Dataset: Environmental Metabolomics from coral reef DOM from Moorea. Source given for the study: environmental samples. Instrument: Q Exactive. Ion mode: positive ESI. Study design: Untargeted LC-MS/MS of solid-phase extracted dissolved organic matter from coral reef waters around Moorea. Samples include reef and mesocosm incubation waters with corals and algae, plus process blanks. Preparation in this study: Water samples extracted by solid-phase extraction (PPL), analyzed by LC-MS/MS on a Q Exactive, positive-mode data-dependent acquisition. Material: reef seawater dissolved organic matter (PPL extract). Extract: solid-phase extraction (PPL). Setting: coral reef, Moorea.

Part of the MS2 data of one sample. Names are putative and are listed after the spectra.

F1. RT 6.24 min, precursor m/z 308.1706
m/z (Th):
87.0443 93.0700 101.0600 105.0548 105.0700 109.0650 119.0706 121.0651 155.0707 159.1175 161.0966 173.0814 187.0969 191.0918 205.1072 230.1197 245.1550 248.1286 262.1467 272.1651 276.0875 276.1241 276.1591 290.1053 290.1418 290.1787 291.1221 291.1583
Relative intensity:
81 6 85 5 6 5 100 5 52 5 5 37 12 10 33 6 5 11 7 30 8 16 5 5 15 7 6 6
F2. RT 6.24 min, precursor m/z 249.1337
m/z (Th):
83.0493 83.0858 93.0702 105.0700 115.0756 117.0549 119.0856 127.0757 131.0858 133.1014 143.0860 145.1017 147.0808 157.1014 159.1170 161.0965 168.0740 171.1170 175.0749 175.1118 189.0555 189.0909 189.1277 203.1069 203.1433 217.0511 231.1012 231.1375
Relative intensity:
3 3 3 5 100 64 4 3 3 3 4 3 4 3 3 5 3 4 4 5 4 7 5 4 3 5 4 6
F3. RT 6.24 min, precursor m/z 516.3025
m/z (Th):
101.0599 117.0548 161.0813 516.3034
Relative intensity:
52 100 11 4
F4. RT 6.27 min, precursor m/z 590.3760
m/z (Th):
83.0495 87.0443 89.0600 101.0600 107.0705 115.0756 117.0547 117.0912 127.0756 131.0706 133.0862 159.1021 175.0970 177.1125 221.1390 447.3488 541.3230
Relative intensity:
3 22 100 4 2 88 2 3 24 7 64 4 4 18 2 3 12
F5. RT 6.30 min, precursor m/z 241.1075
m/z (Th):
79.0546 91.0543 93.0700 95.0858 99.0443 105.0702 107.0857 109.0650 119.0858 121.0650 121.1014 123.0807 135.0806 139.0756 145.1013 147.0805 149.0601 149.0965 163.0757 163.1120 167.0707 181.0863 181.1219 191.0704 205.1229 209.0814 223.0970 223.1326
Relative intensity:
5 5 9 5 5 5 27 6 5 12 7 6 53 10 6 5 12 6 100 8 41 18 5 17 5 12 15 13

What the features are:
F1 (308.1706): Likely formula C13H22O7 ([M+NH4]+, ion C13H26NO7+). Likely class: Carboxylic acids and derivatives.
Assigned peaks: 87.0443 = C4H7O2+; 93.0700 = C7H9+; 101.0600 = C5H9O2+; 105.0548 = C4H9O3+; 105.0700 = C8H9+; 109.0650 = C7H9O+; 119.0706 = C5H11O3+; 121.0651 = C8H9O+; 155.0707 = C8H11O3+; 159.1175 = C12H15+; 161.0966 = C11H13O+; 173.0814 = C8H13O4+; 187.0969 = C9H15O4+; 191.0918 = C8H15O5+; 205.1072 = C9H17O5+
Candidates for C13H22O7 [M+NH4]+, with the chance of each: COC(=O)CC(C)OC(=O)CC(C)OC(=O)CC(C)O, p=51%; not listed, p=49%
F2 (249.1337): Likely formula C11H20O6 ([M+H]+, ion C11H21O6+).
Assigned peaks: 105.0700 = C8H9+; 115.0756 = C6H11O2+; 117.0549 = C5H9O3+; 147.0808 = C10H11O+
F3 (516.3025): Likely formula C22H42O12 ([M+NH4]+, ion C22H46NO12+). Likely class: Carboxylic acids and derivatives.
Assigned peaks: 101.0599 = C5H9O2+; 117.0548 = C5H9O3+; 161.0813 = C7H13O4+; 516.3034 = precursor
Candidates for C22H42O12 [M+NH4]+, with the chance of each: CCOC(=O)CCOCCOCCOCCOCCOCCOCCOCCOCC(=O)OC, p=6%; COC(=O)COCCOCCOCCOCCOCCOCCOCCOCCOCC(C)=O (in silico), p=5%; COC(=O)CCCOCCOCCOCCOCCOCCOCCOCCOCC(=O)OC (in silico), p=3%; not listed, p=86%
F4 (590.3760): Likely formula C26H52O13 ([M+NH4]+, ion C26H56NO13+). Likely class: Organooxygen compounds.
Assigned peaks: 87.0443 = C4H7O2+; 89.0600 = C4H9O2+; 101.0600 = C5H9O2+; 115.0756 = C6H11O2+; 127.0756 = C7H11O2+; 131.0706 = C6H11O3+; 133.0862 = C6H13O3+; 177.1125 = C8H17O4+; 541.3230 = C25H49O12+ loss of CH7NO
Candidates for C26H52O13 [M+NH4]+, with the chance of each: C=COCCOCCOCCOCCOCCOCCOCCOCCOCCOCCOCCOCCO, p=25%; C=CCOCC(O)COCCOCCOCCOCCOCCOCCOCCOCCOCCOCCO, p=4%; not listed, p=71%
F5 (241.1075): Likely formula C12H16O5 ([M+H]+, ion C12H17O5+).
Assigned peaks: 79.0546 = C6H7+; 91.0543 = C7H7+; 93.0700 = C7H9+; 95.0858 = C7H11+; 99.0443 = C5H7O2+; 105.0702 = C8H9+; 107.0857 = C8H11+; 109.0650 = C7H9O+; 119.0858 = C9H11+; 121.0650 = C8H9O+; 121.1014 = C9H13+; 123.0807 = C8H11O+; 135.0806 = C9H11O+; 139.0756 = C8H11O2+; 145.1013 = C11H13+ loss of CH4O5; 147.0805 = C10H11O+ loss of C2H6O4; 149.0601 = C9H9O2+ loss of C3H8O3; 149.0965 = C10H13O+ loss of C2H4O4; 163.0757 = C10H11O2+ loss of C2H6O3; 163.1120 = C11H15O+ loss of CH2O4; 167.0707 = C9H11O3+ loss of C3H6O2; 181.0863 = C10H13O3+ loss of C2H4O2; 191.0704 = C11H11O3+ loss of CH6O2; 209.0814 = C11H13O4+ loss of CH4O; 223.0970 = C12H15O4+ loss of H2O
